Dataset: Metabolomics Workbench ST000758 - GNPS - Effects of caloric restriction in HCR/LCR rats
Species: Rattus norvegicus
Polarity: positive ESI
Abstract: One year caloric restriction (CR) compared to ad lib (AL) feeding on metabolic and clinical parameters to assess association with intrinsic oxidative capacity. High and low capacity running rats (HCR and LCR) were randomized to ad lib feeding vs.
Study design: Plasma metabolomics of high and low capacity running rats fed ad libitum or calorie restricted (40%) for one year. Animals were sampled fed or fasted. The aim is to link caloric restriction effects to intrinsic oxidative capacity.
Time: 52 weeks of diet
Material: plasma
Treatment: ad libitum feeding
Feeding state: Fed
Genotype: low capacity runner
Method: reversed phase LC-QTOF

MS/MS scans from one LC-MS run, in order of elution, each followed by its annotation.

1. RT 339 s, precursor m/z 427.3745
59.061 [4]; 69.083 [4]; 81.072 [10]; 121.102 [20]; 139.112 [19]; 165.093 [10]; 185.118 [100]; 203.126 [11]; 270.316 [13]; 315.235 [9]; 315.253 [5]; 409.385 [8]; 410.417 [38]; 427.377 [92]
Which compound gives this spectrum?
C26H51O4+; most likely C26H50O4 as [M+H]+. No structure assigned. Likely class: Fatty Acyls. Confidence 0.93.
Fragment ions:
  121.102 C9H13+
  139.112 C9H15O+
  185.118 C10H17O3+
  315.253 C18H35O4+
  427.377 C26H51O4+ precursor
Candidates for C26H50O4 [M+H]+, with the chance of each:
  Dioctyl sebacate, CCCCCCCCOC(=O)CCCCCCCCC(=O)OCCCCCCCC 0.30
  bis(6-methylheptyl) decanedioate, CC(C)CCCCCOC(=O)CCCCCCCCC(=O)OCCCCCC(C)C 0.08
  bis (2ethylhexyl) sebacate, CCCCC(CC)COC(=O)CCCCCCCCC(=O)OCC(CC)CCCC 0.07
  not listed 0.55

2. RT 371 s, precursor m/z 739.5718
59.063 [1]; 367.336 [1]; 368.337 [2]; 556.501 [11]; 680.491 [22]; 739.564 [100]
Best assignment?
Not annotated.

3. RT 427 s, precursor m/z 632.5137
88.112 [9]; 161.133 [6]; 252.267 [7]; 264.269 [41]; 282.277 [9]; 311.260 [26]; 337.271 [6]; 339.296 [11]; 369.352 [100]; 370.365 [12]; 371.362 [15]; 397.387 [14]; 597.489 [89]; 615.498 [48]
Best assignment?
The ion is C39H70NO5+. Likely class: Glycerolipids. Confidence 0.92.
Fragment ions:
  161.133 C12H17+
  252.267 C17H34N+
  264.269 C18H34N+
  282.277 C18H36NO+
  311.260 C19H35O3+
  369.352 C27H45+
  370.365 C23H48NO2+
  597.489 C39H65O4+ (H2O + NH3 lost)
  615.498 C39H67O5+ (NH3 lost)

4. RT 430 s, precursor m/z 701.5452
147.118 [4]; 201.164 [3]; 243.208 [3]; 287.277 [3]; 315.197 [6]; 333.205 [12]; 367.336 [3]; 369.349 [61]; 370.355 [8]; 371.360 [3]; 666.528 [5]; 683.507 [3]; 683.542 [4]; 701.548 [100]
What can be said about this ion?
The ion is C47H73O4+. Likely class: Steroids and steroid derivatives. Confidence 0.91.
Fragment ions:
  147.118 C11H15+
  201.164 C15H21+
  315.197 C20H27O3+
  333.205 C20H29O4+
  367.336 C27H43+
  369.349 C27H45+
  683.542 C47H71O3+ (H2O lost)
  701.548 C47H73O4+ precursor

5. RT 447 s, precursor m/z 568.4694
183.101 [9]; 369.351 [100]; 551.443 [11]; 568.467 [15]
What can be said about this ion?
Best ion formula, uncertain: C37H62NO3+. Likely class: Steroids and steroid derivatives. Confidence 0.79.
Fragment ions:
  183.101 C10H15O3+
  369.351 C27H45+
  551.443 C37H59O3+ (NH3 lost)
  568.467 C37H62NO3+ precursor

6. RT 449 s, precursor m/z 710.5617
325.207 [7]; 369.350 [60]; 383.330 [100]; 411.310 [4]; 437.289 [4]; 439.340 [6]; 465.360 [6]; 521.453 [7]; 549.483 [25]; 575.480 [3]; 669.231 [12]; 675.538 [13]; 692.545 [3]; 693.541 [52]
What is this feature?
C45H76NO5+; most likely C45H72O5 as [M+NH4]+. No structure assigned. Likely class: Steroids and steroid derivatives. Confidence 0.91.
Fragment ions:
  369.350 C27H45+
  383.330 C27H43O+
  411.310 C24H43O5+
  439.340 C26H47O5+
  521.453 C33H61O4+
  675.538 C45H71O4+ (H2O + NH3 lost)
  693.541 C45H73O5+ (NH3 lost)

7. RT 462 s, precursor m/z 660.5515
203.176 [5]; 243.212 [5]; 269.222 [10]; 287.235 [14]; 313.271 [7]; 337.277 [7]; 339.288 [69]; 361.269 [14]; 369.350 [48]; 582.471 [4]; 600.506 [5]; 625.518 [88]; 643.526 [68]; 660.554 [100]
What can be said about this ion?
C41H74NO5+; most likely C41H70O5 as [M+NH4]+. No structure assigned. Likely class: Glycerolipids. Confidence 0.98.
Fragment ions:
  243.212 C18H27+
  287.235 C20H31O+
  339.288 C21H39O3+
  369.350 C27H45+
  625.518 C41H69O4+ (H2O + NH3 lost)
  643.526 C41H71O5+ (NH3 lost)
  660.554 C41H74NO5+ precursor

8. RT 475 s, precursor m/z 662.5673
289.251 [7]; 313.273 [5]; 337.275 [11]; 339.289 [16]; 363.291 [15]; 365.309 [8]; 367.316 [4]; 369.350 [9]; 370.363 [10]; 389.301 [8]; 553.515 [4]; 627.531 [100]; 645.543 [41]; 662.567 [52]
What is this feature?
C41H76NO5+; most likely C41H72O5 as [M+NH4]+. No structure assigned. Likely class: Glycerolipids. Confidence 0.97.
Fragment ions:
  289.251 C20H33O+
  313.273 C19H37O3+
  337.275 C21H37O3+
  339.289 C21H39O3+
  363.291 C23H39O3+
  369.350 C27H45+
  553.515 C35H69O4+
  627.531 C41H71O4+ (H2O + NH3 lost)
  645.543 C41H73O5+ (NH3 lost)
  662.567 C41H76NO5+ precursor

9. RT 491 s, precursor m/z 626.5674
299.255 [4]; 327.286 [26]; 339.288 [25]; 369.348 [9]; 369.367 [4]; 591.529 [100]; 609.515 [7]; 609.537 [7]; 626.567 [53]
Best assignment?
Head-group and chain ions give diacylglycerol: DG 17:0_18:1, C38H72O5, [M+NH4]+.
Fragment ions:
  339.288 C21H39O3+
  626.567 C38H76NO5+ precursor

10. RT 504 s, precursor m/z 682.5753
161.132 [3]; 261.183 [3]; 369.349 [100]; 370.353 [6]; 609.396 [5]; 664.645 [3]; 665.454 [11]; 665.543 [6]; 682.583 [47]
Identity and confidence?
C44H76NO4+; most likely C44H72O4 as [M+NH4]+. No structure assigned. Likely class: Steroids and steroid derivatives. Confidence 0.95.
Fragment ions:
  369.349 C27H45+
  682.583 C44H76NO4+ precursor

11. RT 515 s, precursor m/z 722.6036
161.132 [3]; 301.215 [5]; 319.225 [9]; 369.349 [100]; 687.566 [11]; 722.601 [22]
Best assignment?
The ion is C47H80NO4+. Likely class: Steroids and steroid derivatives. Confidence 0.99.
Fragment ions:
  301.215 C20H29O2+
  319.225 C20H31O3+
  369.349 C27H45+
  687.566 C47H75O3+ (H2O + NH3 lost)
  722.601 C47H80NO4+ precursor

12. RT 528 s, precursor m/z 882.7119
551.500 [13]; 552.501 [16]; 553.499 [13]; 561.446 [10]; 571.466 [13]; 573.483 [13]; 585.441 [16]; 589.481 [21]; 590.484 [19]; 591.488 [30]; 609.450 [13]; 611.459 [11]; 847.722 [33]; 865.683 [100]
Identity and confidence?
The ion is C53H97NNaO7+. Another ion of the same compound would help confirm this. Confidence 0.92.
Fragment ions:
  561.446 C33H62NaO5+
  571.466 C35H64NaO4+
  573.483 C35H66NaO4+
  609.450 C37H62NaO5+
  865.683 C53H94NaO7+ (NH3 lost)

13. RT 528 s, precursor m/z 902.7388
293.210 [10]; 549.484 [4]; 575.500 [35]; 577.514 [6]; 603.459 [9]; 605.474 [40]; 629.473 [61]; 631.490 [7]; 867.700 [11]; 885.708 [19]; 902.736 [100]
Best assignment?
The ion is C55H100NO8+. Likely class: Glycerolipids. Confidence 0.99.
Fragment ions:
  293.210 C18H29O3+
  549.484 C35H65O4+
  575.500 C37H67O4+
  603.459 C37H63O6+
  605.474 C37H65O6+
  629.473 C39H65O6+
  631.490 C39H67O6+
  867.700 C55H95O7+ (H2O + NH3 lost)
  902.736 C55H100NO8+ precursor

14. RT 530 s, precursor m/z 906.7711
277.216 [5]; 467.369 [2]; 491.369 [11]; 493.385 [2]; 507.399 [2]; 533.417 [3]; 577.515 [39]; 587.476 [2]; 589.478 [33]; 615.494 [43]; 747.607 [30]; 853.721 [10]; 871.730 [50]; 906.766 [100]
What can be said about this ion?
Precursor ion composition C55H104NO8+; no structure assigned.
Fragment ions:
  277.216 C18H29O2+
  533.417 C33H57O5+
  577.515 C37H69O4+
  589.478 C37H65O5+
  747.607 C46H83O7+
  853.721 C55H97O6+ (2 H2O + NH3 lost)
  906.766 C55H104NO8+ precursor

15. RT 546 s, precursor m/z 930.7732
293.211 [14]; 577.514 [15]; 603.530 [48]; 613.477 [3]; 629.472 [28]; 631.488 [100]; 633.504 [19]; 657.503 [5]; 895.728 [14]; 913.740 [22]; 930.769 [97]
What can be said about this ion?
The ion is C57H104NO8+. Likely class: Glycerolipids. Confidence 0.94.
Fragment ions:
  293.211 C18H29O3+
  577.514 C37H69O4+
  603.530 C39H71O4+
  629.472 C39H65O6+
  631.488 C39H67O6+
  633.504 C39H69O6+
  930.769 C57H104NO8+ precursor

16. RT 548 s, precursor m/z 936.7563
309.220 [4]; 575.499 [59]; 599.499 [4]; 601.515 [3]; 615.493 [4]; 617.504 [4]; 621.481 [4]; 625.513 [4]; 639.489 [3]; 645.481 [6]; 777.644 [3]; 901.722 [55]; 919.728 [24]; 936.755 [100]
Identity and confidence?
The ion is C57H103NNaO7+. Another ion of the same compound would help confirm this. Confidence 0.93.
Fragment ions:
  621.481 C39H66NaO4+
  625.513 C39H70NaO4+
  936.755 C57H103NNaO7+ precursor

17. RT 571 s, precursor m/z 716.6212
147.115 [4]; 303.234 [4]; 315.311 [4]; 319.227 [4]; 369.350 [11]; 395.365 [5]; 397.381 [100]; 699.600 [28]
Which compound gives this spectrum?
No confident match or formula.

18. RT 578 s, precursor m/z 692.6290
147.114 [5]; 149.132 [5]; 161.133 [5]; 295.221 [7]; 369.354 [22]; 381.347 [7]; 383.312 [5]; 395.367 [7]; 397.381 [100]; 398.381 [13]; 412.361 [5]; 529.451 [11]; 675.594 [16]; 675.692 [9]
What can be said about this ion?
C47H82NO2+; most likely C47H78O2 as [M+NH4]+. No structure assigned. Likely class: Steroids and steroid derivatives. Confidence 0.93.
Fragment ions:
  149.132 C11H17+
  161.133 C12H17+
  369.354 C27H45+
  395.367 C29H47+
  397.381 C29H49+
  398.381 C28H48N+
  412.361 C28H46NO+
Candidates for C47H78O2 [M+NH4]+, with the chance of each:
  CCCCCC=CCC=CCC=CCCCCC(=O)OC1CCC2(C)C(=CCC3C2CCC2(C)C(C(C)CCC(CC)C(C)C)CCC32)C1 0.49
  CCC=CCC=CCC=CCCCCCCCCC(=O)OC1CCC2(C)C(=CCC3C2CCC2(C)C(C(C)CCC(C)C(C)C)CCC32)C1 0.04
  not listed 0.47

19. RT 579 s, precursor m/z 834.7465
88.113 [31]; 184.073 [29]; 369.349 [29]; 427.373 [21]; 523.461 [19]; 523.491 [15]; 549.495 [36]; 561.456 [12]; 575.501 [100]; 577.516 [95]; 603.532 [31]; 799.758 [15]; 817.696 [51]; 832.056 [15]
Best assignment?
The ion is C52H100NO6+. Likely class: Glycerolipids. Confidence 0.99.
Fragment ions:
  369.349 C27H45+
  575.501 C37H67O4+
  577.516 C37H69O4+
  603.532 C39H71O4+

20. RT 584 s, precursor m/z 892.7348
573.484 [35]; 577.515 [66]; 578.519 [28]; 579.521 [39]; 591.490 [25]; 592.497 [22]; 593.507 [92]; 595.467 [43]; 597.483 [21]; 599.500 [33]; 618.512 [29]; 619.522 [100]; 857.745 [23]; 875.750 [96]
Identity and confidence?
The ion is C57H98NO6+. Likely class: Glycerolipids. Confidence 0.96.
Fragment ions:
  573.484 C37H65O4+
  577.515 C37H69O4+
  592.497 C36H66NO5+
  599.500 C39H67O4+
  618.512 C38H68NO5+

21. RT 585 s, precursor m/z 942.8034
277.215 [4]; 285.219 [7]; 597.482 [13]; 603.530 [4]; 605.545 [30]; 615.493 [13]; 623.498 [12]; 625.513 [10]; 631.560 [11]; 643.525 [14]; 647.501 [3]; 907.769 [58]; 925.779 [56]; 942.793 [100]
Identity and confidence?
The ion is C57H109NNaO7+. Another ion of the same compound would help confirm this. Confidence 0.91.
Fragment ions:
  285.219 C18H30NaO+
  597.482 C37H66NaO4+
  605.545 C37H74NaO4+
  615.493 C37H68NaO5+
  625.513 C39H70NaO4+
  631.560 C39H76NaO4+
  643.525 C39H72NaO5+
  925.779 C57H106NaO7+ (NH3 lost)

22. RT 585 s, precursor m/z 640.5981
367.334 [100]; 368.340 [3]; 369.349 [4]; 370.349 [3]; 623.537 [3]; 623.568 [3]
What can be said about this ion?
C43H78NO2+; most likely C43H74O2 as [M+NH4]+. No structure assigned. Likely class: Steroids and steroid derivatives. Confidence 0.93.
Fragment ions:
  367.334 C27H43+

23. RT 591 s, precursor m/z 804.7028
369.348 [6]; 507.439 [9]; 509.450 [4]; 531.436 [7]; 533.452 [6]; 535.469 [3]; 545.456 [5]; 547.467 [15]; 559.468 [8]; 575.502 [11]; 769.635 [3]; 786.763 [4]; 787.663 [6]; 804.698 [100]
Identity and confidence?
Precursor ion composition C50H94NO6+; no structure assigned.
Fragment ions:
  507.439 C32H59O4+
  533.452 C34H61O4+
  535.469 C34H63O4+
  545.456 C35H61O4+
  559.468 C36H63O4+
  575.502 C37H67O4+

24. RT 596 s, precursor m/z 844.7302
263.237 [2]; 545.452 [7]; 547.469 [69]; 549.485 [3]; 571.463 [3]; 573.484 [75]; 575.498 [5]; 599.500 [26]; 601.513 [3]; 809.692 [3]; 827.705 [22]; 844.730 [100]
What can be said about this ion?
Level 4: C53H98NO6+.
Fragment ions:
  547.469 C35H63O4+
  549.485 C35H65O4+
  573.484 C37H65O4+
  599.500 C39H67O4+
  844.730 C53H98NO6+ precursor

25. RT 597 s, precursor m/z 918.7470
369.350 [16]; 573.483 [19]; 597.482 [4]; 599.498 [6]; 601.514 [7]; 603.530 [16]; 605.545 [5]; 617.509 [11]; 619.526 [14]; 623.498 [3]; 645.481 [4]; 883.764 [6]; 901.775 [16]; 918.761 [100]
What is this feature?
The ion is C59H100NO6+. Likely class: Glycerolipids. Confidence 0.93.
Fragment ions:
  369.350 C27H45+
  573.483 C37H65O4+
  599.498 C39H67O4+
  601.514 C39H69O4+
  603.530 C39H71O4+
  617.509 C39H69O5+
  619.526 C39H71O5+
  623.498 C41H67O4+
  918.761 C59H100NO6+ precursor

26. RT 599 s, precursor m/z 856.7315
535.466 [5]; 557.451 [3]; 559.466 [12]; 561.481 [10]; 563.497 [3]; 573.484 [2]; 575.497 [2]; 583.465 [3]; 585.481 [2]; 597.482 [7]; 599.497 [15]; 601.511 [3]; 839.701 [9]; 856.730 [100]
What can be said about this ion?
Level 4: C54H98NO6+.
Fragment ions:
  573.484 C37H65O4+
  856.730 C54H98NO6+ precursor

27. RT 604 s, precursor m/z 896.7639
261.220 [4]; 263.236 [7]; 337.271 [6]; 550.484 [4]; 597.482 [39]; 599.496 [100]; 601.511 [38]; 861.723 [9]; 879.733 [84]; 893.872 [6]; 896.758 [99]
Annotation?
Precursor ion composition C57H102NO6+; no structure assigned.
Fragment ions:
  261.220 C18H29O+
  263.236 C18H31O+
  337.271 C21H37O3+

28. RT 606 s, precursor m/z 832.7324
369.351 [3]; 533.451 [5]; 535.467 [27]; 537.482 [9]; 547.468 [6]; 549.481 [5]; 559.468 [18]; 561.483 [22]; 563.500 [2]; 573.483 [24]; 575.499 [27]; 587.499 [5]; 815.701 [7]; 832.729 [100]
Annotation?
Formula only (level 4): ion C52H98NO6+; adduct uncertain.
Fragment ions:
  369.351 C27H45+
  547.468 C35H63O4+
  559.468 C36H63O4+
  561.483 C36H65O4+
  563.500 C36H67O4+
  573.483 C37H65O4+
  575.499 C37H67O4+
  587.499 C38H67O4+

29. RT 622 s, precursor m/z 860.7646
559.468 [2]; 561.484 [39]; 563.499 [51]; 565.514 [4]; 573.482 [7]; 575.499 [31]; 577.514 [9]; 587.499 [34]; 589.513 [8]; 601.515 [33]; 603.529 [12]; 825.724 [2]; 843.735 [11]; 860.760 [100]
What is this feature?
Level 4: C54H102NO6+.
Fragment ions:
  559.468 C36H63O4+
  561.484 C36H65O4+
  563.499 C36H67O4+
  575.499 C37H67O4+
  587.499 C38H67O4+
  601.515 C39H69O4+

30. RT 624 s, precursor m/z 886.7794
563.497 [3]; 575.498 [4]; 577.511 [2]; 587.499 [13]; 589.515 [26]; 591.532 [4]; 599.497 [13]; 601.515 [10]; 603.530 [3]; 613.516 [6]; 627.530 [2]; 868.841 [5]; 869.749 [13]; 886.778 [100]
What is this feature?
The ion is C56H104NO6+. Likely class: Glycerolipids. Confidence 1.00.
Fragment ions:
  575.498 C37H67O4+
  587.499 C38H67O4+
  589.515 C38H69O4+
  591.532 C38H71O4+
  601.515 C39H69O4+
  603.530 C39H71O4+
  613.516 C40H69O4+
  627.530 C41H71O4+
  886.778 C56H104NO6+ precursor

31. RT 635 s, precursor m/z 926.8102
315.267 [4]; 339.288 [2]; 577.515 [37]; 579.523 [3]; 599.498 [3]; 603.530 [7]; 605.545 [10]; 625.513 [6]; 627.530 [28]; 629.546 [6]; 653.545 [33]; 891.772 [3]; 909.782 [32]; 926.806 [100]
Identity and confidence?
The ion is best explained as C59H108NO6+.
Fragment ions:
  315.267 C22H35O+
  339.288 C21H39O3+
  577.515 C37H69O4+
  603.530 C39H71O4+
  627.530 C41H71O4+
  629.546 C41H73O4+
  653.545 C43H73O4+

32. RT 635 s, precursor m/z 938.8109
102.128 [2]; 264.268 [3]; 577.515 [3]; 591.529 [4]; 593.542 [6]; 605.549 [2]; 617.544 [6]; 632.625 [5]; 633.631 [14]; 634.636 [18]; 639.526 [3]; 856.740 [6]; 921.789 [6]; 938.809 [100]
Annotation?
The ion is C60H108NO6+. Likely class: Glycerolipids. Confidence 0.96.
Fragment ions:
  264.268 C18H34N+
  577.515 C37H69O4+
  605.549 C39H73O4+
  633.631 C46H81+
  856.740 C54H98NO6+ (C6H10 lost)
  921.789 C60H105O6+ (NH3 lost)
  938.809 C60H108NO6+ precursor

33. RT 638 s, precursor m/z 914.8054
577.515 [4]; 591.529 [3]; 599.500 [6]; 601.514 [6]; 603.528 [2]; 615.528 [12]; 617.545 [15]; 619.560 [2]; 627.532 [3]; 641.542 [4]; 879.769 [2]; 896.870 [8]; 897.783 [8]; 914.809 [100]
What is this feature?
The ion is C58H108NO6+. Likely class: Glycerolipids. Confidence 0.99.
Fragment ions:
  577.515 C37H69O4+
  599.500 C39H67O4+
  601.514 C39H69O4+
  617.545 C40H73O4+
  627.532 C41H71O4+
  897.783 C58H105O6+ (NH3 lost)
  914.809 C58H108NO6+ precursor
